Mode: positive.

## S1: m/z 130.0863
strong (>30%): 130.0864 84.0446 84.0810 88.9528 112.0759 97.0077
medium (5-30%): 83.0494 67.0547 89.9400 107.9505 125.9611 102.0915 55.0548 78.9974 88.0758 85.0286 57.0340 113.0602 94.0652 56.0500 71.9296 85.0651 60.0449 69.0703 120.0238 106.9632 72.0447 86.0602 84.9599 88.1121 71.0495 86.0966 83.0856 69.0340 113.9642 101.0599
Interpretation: Ion formula C6H12NO2+; adduct and structure open. Estimated probability 1.00. It comes off at 57 s.
Candidates, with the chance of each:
Afegostat, OCC1CNCC(O)C1O as [M+H-H2O]+: 30%
Nipecotic acid, O=C(O)C1CCCNC1 as [M+H]+: 16%
Isonipecotic acid, O=C(O)C1CCNCC1 as [M+H]+: 3%
none of these: 51%
Assigned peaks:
m/z 130.0864 precursor
m/z 113.0602 C6H9O2+ (NH3 lost)
m/z 112.0759 C6H10NO+ (H2O lost)
m/z 102.0915 C5H12NO+ (CO lost)
m/z 101.0599 C5H9O2+ (CH3N lost)
m/z 94.0652 C6H8N+ (2 H2O lost)
m/z 88.0758 C4H10NO+ (C2H2O lost)
m/z 86.0966 C5H12N+ (CO2 lost)
m/z 86.0602 C4H8NO+ (C2H4O lost)
m/z 85.0651 C5H9O+ (CH3NO lost)
m/z 85.0286 C4H5O2+ (C2H7N lost)
m/z 84.0810 C5H10N+ (CH2O2 lost)
m/z 84.0446 C4H6NO+ (C2H6O lost)
m/z 83.0494 C5H7O+ (CH5NO lost)
m/z 72.0447 C3H6NO+ (C3H6O lost)
m/z 71.0495 C4H7O+ (C2H5NO lost)
m/z 69.0703 C5H9+ (CH3NO2 lost)
m/z 69.0340 C4H5O+ (C2H7NO lost)
m/z 67.0547 C5H7+ (CH5NO2 lost)
m/z 60.0449 C2H6NO+ (C4H6O lost)
m/z 57.0340 C3H5O+ (C3H7NO lost)
m/z 56.0500 C3H6N+ (C3H6O2 lost)
m/z 55.0548 C4H7+ (C2H5NO2 lost)

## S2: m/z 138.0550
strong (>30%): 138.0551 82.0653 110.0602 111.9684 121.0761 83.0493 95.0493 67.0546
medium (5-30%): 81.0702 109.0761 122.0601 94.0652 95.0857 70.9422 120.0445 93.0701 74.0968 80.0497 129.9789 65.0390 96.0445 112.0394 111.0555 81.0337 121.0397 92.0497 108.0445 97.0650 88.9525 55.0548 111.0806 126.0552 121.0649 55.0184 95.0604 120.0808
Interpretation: Ion formula C7H8NO2+; adduct and structure open. Estimated probability 0.99. It comes off at 77 s.
Assigned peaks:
m/z 138.0551 precursor
m/z 120.0445 C7H6NO+ (H2O lost)
m/z 112.0394 C5H6NO2+ (C2H2 lost)
m/z 110.0602 C6H8NO+ (CO lost)
m/z 108.0445 C6H6NO+ (CH2O lost)
m/z 96.0445 C5H6NO+ (C2H2O lost)
m/z 95.0493 C6H7O+ (HNCO lost)
m/z 94.0652 C6H8N+ (CO2 lost)
m/z 92.0497 C6H6N+ (CH2O2 lost)
m/z 83.0493 C5H7O+ (C2HNO lost)
m/z 82.0653 C5H8N+ (C2O2 lost)
m/z 81.0337 C5H5O+ (C2H3NO lost)
m/z 80.0497 C5H6N+ (C2H2O2 lost)
m/z 67.0546 C5H7+ (C2HNO2 lost)
m/z 65.0390 C5H5+ (C2H3NO2 lost)
m/z 55.0548 C4H7+ (C3HNO2 lost)
m/z 55.0184 C3H3O+ (C4H5NO lost)

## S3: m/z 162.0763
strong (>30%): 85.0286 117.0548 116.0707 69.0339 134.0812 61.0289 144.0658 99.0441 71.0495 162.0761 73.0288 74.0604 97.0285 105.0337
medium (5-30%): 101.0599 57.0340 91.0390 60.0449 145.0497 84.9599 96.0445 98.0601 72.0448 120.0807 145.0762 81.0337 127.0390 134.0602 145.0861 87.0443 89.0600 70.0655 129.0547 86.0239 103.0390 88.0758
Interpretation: Formula C6H11NO4 ([M+H]+), rings plus double bonds: 2. No structure assigned. It comes off at 75 s.
Assigned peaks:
m/z 162.0761 precursor
m/z 145.0497 C6H9O4+ (NH3 lost)
m/z 144.0658 C6H10NO3+ (H2O lost)
m/z 134.0812 C5H12NO3+ (CO lost)
m/z 127.0390 C6H7O3+ (H2O + NH3 lost)
m/z 117.0548 C5H9O3+ (CH3NO lost)
m/z 116.0707 C5H10NO2+ (CH2O2 lost)
m/z 103.0390 C4H7O3+ (C2H5NO lost)
m/z 101.0599 C5H9O2+ (CH3NO2 lost)
m/z 99.0441 C5H7O2+ (CH5NO2 lost)
m/z 98.0601 C5H8NO+ (CH2O2 + H2O lost)
m/z 97.0285 C5H5O2+ (CH7NO2 lost)
m/z 96.0445 C5H6NO+ (CH6O3 lost)
m/z 91.0390 C3H7O3+ (C3H5NO lost)
m/z 89.0600 C4H9O2+ (C2H3NO2 lost)
m/z 88.0758 C4H10NO+ (C2H2O3 lost)
m/z 87.0443 C4H7O2+ (C2H5NO2 lost)
m/z 86.0239 C3H4NO2+ (C3H8O2 lost)
m/z 85.0286 C4H5O2+ (C2H7NO2 lost)
m/z 81.0337 C5H5O+ (CH7NO3 lost)
m/z 74.0604 C3H8NO+ (C3H4O3 lost)
m/z 73.0288 C3H5O2+ (C3H7NO2 lost)
m/z 72.0448 C3H6NO+ (C3H6O3 lost)
m/z 71.0495 C4H7O+ (C2H5NO3 lost)
m/z 70.0655 C4H8N+ (C2H4O4 lost)
m/z 69.0339 C4H5O+ (C2H7NO3 lost)
m/z 61.0289 C2H5O2+
m/z 60.0449 C2H6NO+
m/z 57.0340 C3H5O+

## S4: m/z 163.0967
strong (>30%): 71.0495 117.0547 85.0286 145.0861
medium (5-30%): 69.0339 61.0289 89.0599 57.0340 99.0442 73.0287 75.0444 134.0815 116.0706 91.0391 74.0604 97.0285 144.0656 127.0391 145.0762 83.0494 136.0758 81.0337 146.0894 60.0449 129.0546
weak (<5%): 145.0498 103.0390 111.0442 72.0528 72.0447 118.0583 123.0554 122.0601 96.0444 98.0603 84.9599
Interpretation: Ion formula C7H15O4+; adduct and structure open. Estimated probability 1.00. It comes off at 69 s.
Assigned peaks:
m/z 145.0861 C7H13O3+ (H2O lost)
m/z 129.0546 C6H9O3+ (CH6O lost)
m/z 117.0547 C5H9O3+ (C2H6O lost)
m/z 111.0442 C6H7O2+ (CH8O2 lost)
m/z 103.0390 C4H7O3+ (C3H8O lost)
m/z 99.0442 C5H7O2+ (C2H8O2 lost)
m/z 97.0285 C5H5O2+ (C2H10O2 lost)
m/z 91.0391 C3H7O3+ (C4H8O lost)
m/z 89.0599 C4H9O2+ (C3H6O2 lost)
m/z 85.0286 C4H5O2+ (C3H10O2 lost)
m/z 83.0494 C5H7O+ (C2H8O3 lost)
m/z 81.0337 C5H5O+ (C2H10O3 lost)
m/z 75.0444 C3H7O2+ (C4H8O2 lost)
m/z 73.0287 C3H5O2+ (C4H10O2 lost)
m/z 71.0495 C4H7O+ (C3H8O3 lost)
m/z 69.0339 C4H5O+ (C3H10O3 lost)
m/z 61.0289 C2H5O2+
m/z 57.0340 C3H5O+

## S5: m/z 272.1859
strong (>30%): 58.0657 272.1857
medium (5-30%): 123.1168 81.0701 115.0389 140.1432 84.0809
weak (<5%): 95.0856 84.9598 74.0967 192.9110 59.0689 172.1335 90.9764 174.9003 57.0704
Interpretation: Ion C14H26NO4+, likely [M+H]+ of C14H25NO4; structure open. Class: Fatty Acyls. Estimated probability 0.96. It comes off at 78 s.
Candidates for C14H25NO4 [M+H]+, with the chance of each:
COC(=O)CCC(=O)OC1CC(C)(C)NC(C)(C)C1: 25%
CC1(C)CC(OC(=O)CCCC(=O)O)CC(C)(C)N1: 23%
CC(CC(=O)OC1CC(C)(C)NC(C)(C)C1)C(=O)O: 4%
none of these: 48%
Assigned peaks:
m/z 272.1857 precursor
m/z 140.1432 C9H18N+
m/z 123.1168 C9H15+
m/z 115.0389 C5H7O3+
m/z 84.0809 C5H10N+
m/z 81.0701 C6H9+
m/z 58.0657 C3H8N+

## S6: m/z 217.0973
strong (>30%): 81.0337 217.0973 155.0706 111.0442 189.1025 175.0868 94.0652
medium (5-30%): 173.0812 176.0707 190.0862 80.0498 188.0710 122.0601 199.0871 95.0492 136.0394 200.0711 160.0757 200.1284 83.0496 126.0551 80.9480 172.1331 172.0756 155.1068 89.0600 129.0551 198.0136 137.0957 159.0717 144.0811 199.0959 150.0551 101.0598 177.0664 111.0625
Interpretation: Ion formula C12H13N2O2+; adduct and structure open. Estimated probability 0.99. It comes off at 67 s.
Assigned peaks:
m/z 217.0973 precursor
m/z 200.0711 C12H10NO2+ (NH3 lost)
m/z 199.0871 C12H11N2O+ (H2O lost)
m/z 190.0862 C11H12NO2+ (HCN lost)
m/z 189.1025 C11H13N2O+ (CO lost)
m/z 188.0710 C11H10NO2+ (CH3N lost)
m/z 177.0664 C9H9N2O2+ (C3H4 lost)
m/z 176.0707 C10H10NO2+ (C2H3N lost)
m/z 175.0868 C10H11N2O+ (C2H2O lost)
m/z 172.0756 C11H10NO+ (CH3NO lost)
m/z 160.0757 C10H10NO+ (C2H3NO lost)
m/z 150.0551 C8H8NO2+ (C4H5N lost)
m/z 144.0811 C10H10N+ (C2H3NO2 lost)
m/z 136.0394 C7H6NO2+ (C5H7N lost)
m/z 126.0551 C6H8NO2+ (C6H5N lost)
m/z 122.0601 C7H8NO+ (C5H5NO lost)
m/z 111.0442 C6H7O2+
m/z 101.0598 C5H9O2+
m/z 95.0492 C6H7O+
m/z 94.0652 C6H8N+
m/z 83.0496 C5H7O+
m/z 81.0337 C5H5O+
m/z 80.0498 C5H6N+

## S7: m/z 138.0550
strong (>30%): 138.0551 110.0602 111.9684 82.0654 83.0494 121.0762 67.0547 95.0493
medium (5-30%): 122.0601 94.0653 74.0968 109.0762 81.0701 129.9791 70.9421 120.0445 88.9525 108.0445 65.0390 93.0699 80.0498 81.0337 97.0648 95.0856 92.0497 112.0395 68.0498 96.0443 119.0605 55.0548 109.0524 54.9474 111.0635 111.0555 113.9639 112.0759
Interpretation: Ion formula C7H8NO2+; adduct and structure open. Estimated probability 0.99. It comes off at 53 s.
Assigned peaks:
m/z 138.0551 precursor
m/z 120.0445 C7H6NO+ (H2O lost)
m/z 112.0395 C5H6NO2+ (C2H2 lost)
m/z 110.0602 C6H8NO+ (CO lost)
m/z 108.0445 C6H6NO+ (CH2O lost)
m/z 96.0443 C5H6NO+ (C2H2O lost)
m/z 95.0493 C6H7O+ (HNCO lost)
m/z 94.0653 C6H8N+ (CO2 lost)
m/z 92.0497 C6H6N+ (CH2O2 lost)
m/z 83.0494 C5H7O+ (C2HNO lost)
m/z 82.0654 C5H8N+ (C2O2 lost)
m/z 81.0337 C5H5O+ (C2H3NO lost)
m/z 80.0498 C5H6N+ (C2H2O2 lost)
m/z 68.0498 C4H6N+ (C3H2O2 lost)
m/z 67.0547 C5H7+ (C2HNO2 lost)
m/z 65.0390 C5H5+ (C2H3NO2 lost)
m/z 55.0548 C4H7+ (C3HNO2 lost)

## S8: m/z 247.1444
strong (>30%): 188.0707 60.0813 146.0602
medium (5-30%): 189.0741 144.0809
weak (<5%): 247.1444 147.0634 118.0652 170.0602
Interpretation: [M+H]+ of Hypaphorine (C14H18N2O2); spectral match. C[N+](C)(C)C(Cc1c[nH]c2ccccc12)C(=O)[O-]. Class: Carboxylic acids and derivatives. It comes off at 70 s.
Assigned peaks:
m/z 247.1444 precursor
m/z 188.0707 C11H10NO2+ (C3H9N lost)
m/z 170.0602 C11H8NO+ (C3H11NO lost)
m/z 146.0602 C9H8NO+
m/z 144.0809 C10H10N+
m/z 118.0652 C8H8N+ (piece *c1c[nH]c2ccccc12)
m/z 60.0813 C3H10N+ protonated trimethylamine

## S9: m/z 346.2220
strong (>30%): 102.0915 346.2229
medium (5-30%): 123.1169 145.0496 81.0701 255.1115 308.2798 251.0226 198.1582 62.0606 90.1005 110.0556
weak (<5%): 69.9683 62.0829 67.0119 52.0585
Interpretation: Ion C17H32NO6+, likely [M+H]+ of C17H31NO6; structure open. Estimated probability 0.95. It comes off at 57 s.
Candidates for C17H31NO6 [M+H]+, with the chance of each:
CC1(C)CC(OC(=O)CCC(=O)OCCO)CC(C)(C)N1CCO (in silico): 16%
CC1(C)CC(OCCOC(=O)CCC(=O)O)CC(C)(C)N1CCO (in silico): 5%
none of these: 79%
Assigned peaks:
m/z 346.2229 precursor
m/z 145.0496 C6H9O4+
m/z 123.1169 C9H15+
m/z 102.0915 C5H12NO+
m/z 81.0701 C6H9+
m/z 62.0606 C2H8NO+

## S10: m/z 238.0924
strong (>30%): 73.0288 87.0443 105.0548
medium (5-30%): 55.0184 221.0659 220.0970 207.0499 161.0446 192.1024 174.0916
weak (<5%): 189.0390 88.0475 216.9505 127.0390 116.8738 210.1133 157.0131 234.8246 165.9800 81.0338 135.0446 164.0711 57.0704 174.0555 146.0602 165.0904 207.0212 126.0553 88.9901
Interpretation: Ion C8H16NO7+, likely [M+NH4]+ of C8H12O7; structure open. Estimated probability 0.98. It comes off at 71 s.
Assigned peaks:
m/z 221.0659 C8H13O7+ (NH3 lost)
m/z 207.0499 C7H11O7+ (CH5N lost)
m/z 189.0390 C7H9O6+ (CH7NO lost)
m/z 161.0446 C6H9O5+ (C2H7NO2 lost)
m/z 105.0548 C4H9O3+
m/z 87.0443 C4H7O2+
m/z 73.0288 C3H5O2+
m/z 55.0184 C3H3O+

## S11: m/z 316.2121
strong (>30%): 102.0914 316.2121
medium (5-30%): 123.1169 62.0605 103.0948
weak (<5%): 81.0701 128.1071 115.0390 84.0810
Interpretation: Ion C16H30NO5+, likely [M+H]+ of C16H29NO5; structure open. Class: Fatty Acyls. Estimated probability 0.92. It comes off at 76 s.
Candidates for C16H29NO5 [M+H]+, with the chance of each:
COC(=O)CCC(=O)OCCN1C(C)(C)CC(O)CC1(C)C: 11%
CC1(C)CC(OC(=O)CCCC(=O)O)CC(C)(C)N1CCO (in silico): 3%
COC(=O)CCC(=O)OC1CC(C)(C)N(CCO)C(C)(C)C1 (in silico): 3%
none of these: 83%
Assigned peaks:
m/z 316.2121 precursor
m/z 123.1169 C9H15+
m/z 102.0914 C5H12NO+
m/z 81.0701 C6H9+
m/z 62.0605 C2H8NO+

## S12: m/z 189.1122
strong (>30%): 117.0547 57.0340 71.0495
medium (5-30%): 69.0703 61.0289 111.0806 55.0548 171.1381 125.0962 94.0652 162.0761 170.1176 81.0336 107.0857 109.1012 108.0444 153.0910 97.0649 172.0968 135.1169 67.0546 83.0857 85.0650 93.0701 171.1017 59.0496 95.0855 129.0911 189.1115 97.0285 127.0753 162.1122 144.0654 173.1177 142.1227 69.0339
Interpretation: Ion formula C9H17O4+; adduct and structure open. Estimated probability 0.99. It comes off at 76 s.
Assigned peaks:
m/z 189.1115 precursor
m/z 171.1017 C9H15O3+ (H2O lost)
m/z 153.0910 C9H13O2+ (2 H2O lost)
m/z 129.0911 C7H13O2+ (C2H4O2 lost)
m/z 127.0753 C7H11O2+ (C2H6O2 lost)
m/z 125.0962 C8H13O+ (CH2O2 + H2O lost)
m/z 117.0547 C5H9O3+ (C4H8O lost)
m/z 111.0806 C7H11O+ (C2H6O3 lost)
m/z 109.1012 C8H13+ (CH4O4 lost)
m/z 107.0857 C8H11+ (CH6O4 lost)
m/z 97.0649 C6H9O+ (C3H8O3 lost)
m/z 97.0285 C5H5O2+ (C4H12O2 lost)
m/z 95.0855 C7H11+ (C2H6O4 lost)
m/z 93.0701 C7H9+ (C2H8O4 lost)
m/z 85.0650 C5H9O+
m/z 83.0857 C6H11+
m/z 81.0336 C5H5O+
m/z 71.0495 C4H7O+
m/z 69.0703 C5H9+
m/z 69.0339 C4H5O+
m/z 67.0546 C5H7+
m/z 61.0289 C2H5O2+
m/z 59.0496 C3H7O+
m/z 57.0340 C3H5O+
m/z 55.0548 C4H7+

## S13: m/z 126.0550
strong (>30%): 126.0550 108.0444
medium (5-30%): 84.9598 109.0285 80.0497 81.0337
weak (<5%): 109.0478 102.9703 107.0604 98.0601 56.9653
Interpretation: Ion C6H8NO2+, likely [M+H]+ of C6H7NO2; structure open. Class: Phenols. Estimated probability 0.96. It comes off at 79 s.
Candidates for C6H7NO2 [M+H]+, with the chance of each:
4-aminobenzene-1,3-diol, Nc1ccc(O)cc1O: 6%
4-Aminocatechol, Nc1ccc(O)c(O)c1: 6%
3-aminobenzene-1,2-diol, Nc1cccc(O)c1O: 6%
2-aminobenzene-1,3-diol, Nc1c(O)cccc1O: 5%
aminohydroquinone, Nc1cc(O)ccc1O: 4%
none of these: 73%
Assigned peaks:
m/z 126.0550 precursor
m/z 109.0285 C6H5O2+ (NH3 lost)
m/z 108.0444 C6H6NO+ (H2O lost)
m/z 81.0337 C5H5O+ (CH3NO lost)
m/z 80.0497 C5H6N+ (CH2O2 lost)

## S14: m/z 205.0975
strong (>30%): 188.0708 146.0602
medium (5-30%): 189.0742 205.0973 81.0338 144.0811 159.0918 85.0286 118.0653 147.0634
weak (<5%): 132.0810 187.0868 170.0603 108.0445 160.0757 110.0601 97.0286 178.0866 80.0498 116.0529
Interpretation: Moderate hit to Tryptophan, NC(Cc1c[nH]c2ccccc12)C(=O)O; C11H12N2O2 as [M+H]+. The formula is firmer than the structure. The spectrum does not separate it from O=C(O)CNCc1c[nH]c2ccccc12. Class: Organoheterocyclic compounds > Indoles and derivatives. It comes off at 51 s.
Assigned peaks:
m/z 205.0973 precursor
m/z 188.0708 C11H10NO2+ (NH3 lost)
m/z 170.0603 C11H8NO+ (H2O + NH3 lost)
m/z 160.0757 C10H10NO+ (CH3NO lost)
m/z 159.0918 C10H11N2+ (CH2O2 lost)
m/z 146.0602 C9H8NO+ (C2H5NO lost)
m/z 144.0811 C10H10N+ (CH3NO2 lost)
m/z 132.0810 C9H10N+ (C2H3NO2 lost)
m/z 118.0653 C8H8N+ (C3H5NO2 lost)

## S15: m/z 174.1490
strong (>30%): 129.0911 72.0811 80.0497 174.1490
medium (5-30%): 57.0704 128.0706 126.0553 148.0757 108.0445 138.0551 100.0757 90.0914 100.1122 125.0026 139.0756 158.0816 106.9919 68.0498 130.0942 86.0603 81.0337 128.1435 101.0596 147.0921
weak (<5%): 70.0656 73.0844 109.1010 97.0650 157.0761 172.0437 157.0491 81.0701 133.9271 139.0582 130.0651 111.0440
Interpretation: Ion C9H20NO2+, likely [M+H]+ of C9H19NO2; structure open. Estimated probability 0.93. It comes off at 56 s.
Assigned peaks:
m/z 174.1490 precursor
m/z 129.0911 C7H13O2+ (C2H7N lost)
m/z 128.1435 C8H18N+ (CH2O2 lost)
m/z 109.1010 C8H13+ (CH7NO2 lost)
m/z 101.0596 C5H9O2+ (C4H11N lost)
m/z 100.1122 C6H14N+ (C3H6O2 lost)
m/z 100.0757 C5H10NO+ (C4H10O lost)
m/z 97.0650 C6H9O+ (C3H11NO lost)
m/z 90.0914 C4H12NO+ (C5H8O lost)
m/z 86.0603 C4H8NO+ (C5H12O lost)
m/z 81.0701 C6H9+ (C3H11NO2 lost)
m/z 81.0337 C5H5O+ (C4H15NO lost)
m/z 80.0497 C5H6N+ (C4H14O2 lost)
m/z 72.0811 C4H10N+
m/z 70.0656 C4H8N+
m/z 68.0498 C4H6N+
m/z 57.0704 C4H9+

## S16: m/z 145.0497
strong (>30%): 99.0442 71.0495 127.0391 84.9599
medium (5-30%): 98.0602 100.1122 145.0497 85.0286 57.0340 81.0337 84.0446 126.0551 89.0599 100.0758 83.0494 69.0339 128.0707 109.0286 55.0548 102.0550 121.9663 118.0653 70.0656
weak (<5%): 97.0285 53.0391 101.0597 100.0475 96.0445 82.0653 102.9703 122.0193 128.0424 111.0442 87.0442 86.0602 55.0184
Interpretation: Ion formula C6H9O4+; adduct and structure open. Estimated probability 1.00. It comes off at 70 s.
Assigned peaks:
m/z 145.0497 precursor
m/z 127.0391 C6H7O3+ (H2O lost)
m/z 109.0286 C6H5O2+ (2 H2O lost)
m/z 101.0597 C5H9O2+ (CO2 lost)
m/z 99.0442 C5H7O2+ (CH2O2 lost)
m/z 97.0285 C5H5O2+ (CH4O2 lost)
m/z 89.0599 C4H9O2+ (C2O2 lost)
m/z 85.0286 C4H5O2+ (C2H4O2 lost)
m/z 83.0494 C5H7O+ (CH2O3 lost)
m/z 81.0337 C5H5O+ (CH2O2 + H2O lost)
m/z 71.0495 C4H7O+ (C2H2O3 lost)
m/z 69.0339 C4H5O+ (C2H4O3 lost)
m/z 57.0340 C3H5O+ (C3H4O3 lost)
m/z 55.0548 C4H7+ (C2H2O4 lost)
m/z 53.0391 C4H5+ (C2H4O4 lost)

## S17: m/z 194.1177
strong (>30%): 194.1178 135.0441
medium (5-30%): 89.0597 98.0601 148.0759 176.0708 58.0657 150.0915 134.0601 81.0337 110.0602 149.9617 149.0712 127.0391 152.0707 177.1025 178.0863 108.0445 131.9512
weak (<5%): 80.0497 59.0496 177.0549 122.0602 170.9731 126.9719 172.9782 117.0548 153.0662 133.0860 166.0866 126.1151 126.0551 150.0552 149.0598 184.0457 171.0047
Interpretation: Ion formula C11H16NO2+; adduct and structure open. Estimated probability 0.99. It comes off at 57 s.
Candidates, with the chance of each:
(3-carboxyphenyl)methyl-trimethylazanium, C[N+](C)(C)Cc1cccc(C(=O)O)c1 as [M]+: 21%
(4-carboxyphenyl)methyl-trimethylazanium, C[N+](C)(C)Cc1ccc(C(=O)O)cc1 as [M]+: 15%
1,3-Benzodioxolylbutanamine, CCC(N)Cc1ccc2c(c1)OCO2 as [M+H]+: 8%
C[N+](C)(C)Cc1ccc2c(c1)OCO2 as [M]+ (in silico): 3%
none of these: 53%
Assigned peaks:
m/z 194.1178 precursor
m/z 178.0863 C10H12NO2+ (CH4 lost)
m/z 166.0866 C9H12NO2+ (C2H4 lost)
m/z 152.0707 C8H10NO2+ (C3H6 lost)
m/z 150.0915 C9H12NO+ (C2H4O lost)
m/z 150.0552 C8H8NO2+ (C3H8 lost)
m/z 149.0598 C9H9O2+ (C2H7N lost)
m/z 148.0759 C9H10NO+ (C2H6O lost)
m/z 135.0441 C8H7O2+ (C3H9N lost)
m/z 134.0601 C8H8NO+ (C3H8O lost)
m/z 126.0551 C6H8NO2+ (C5H8 lost)
m/z 122.0602 C7H8NO+ (C4H8O lost)
m/z 110.0602 C6H8NO+ (C5H8O lost)
m/z 108.0445 C6H6NO+ (C5H10O lost)
m/z 98.0601 C5H8NO+ (C6H8O lost)
m/z 81.0337 C5H5O+
m/z 80.0497 C5H6N+
m/z 59.0496 C3H7O+
m/z 58.0657 C3H8N+

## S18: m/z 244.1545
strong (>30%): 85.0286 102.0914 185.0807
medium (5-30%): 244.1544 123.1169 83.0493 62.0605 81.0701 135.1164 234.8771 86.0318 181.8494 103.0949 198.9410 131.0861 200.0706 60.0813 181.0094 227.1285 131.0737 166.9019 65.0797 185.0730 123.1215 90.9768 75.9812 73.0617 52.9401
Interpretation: Level 3: CAR 5:1 | C12H21NO4 | [M+H]+. Double-bond position and branching are not determined. It comes off at 66 s.
Assigned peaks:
m/z 244.1544 precursor
m/z 227.1285 C12H19O4+ (NH3 lost)
m/z 185.0807 C9H13O4+ (C3H9N lost)
m/z 135.1164 C10H15+
m/z 131.0861 C10H11+
m/z 123.1169 C9H15+
m/z 102.0914 C5H12NO+
m/z 85.0286 C4H5O2+
m/z 83.0493 C5H7O+
m/z 81.0701 C6H9+
m/z 62.0605 C2H8NO+
m/z 60.0813 C3H10N+

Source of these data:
Organism or sample type: Homo sapiens
MS platform: Q Exactive
Study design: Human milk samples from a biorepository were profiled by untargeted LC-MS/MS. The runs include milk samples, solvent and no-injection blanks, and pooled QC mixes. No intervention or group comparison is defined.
Material: human milk
Accession: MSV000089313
